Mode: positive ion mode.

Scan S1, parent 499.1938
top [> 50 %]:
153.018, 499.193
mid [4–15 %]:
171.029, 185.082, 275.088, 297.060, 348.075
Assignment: C25H32NaO9+; most likely C25H32O9 as [M+Na]+. No structure assigned. Confidence 0.92. RT = 173 s

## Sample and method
Source given for the study: environmental samples
Instrument: Q Exactive
Method: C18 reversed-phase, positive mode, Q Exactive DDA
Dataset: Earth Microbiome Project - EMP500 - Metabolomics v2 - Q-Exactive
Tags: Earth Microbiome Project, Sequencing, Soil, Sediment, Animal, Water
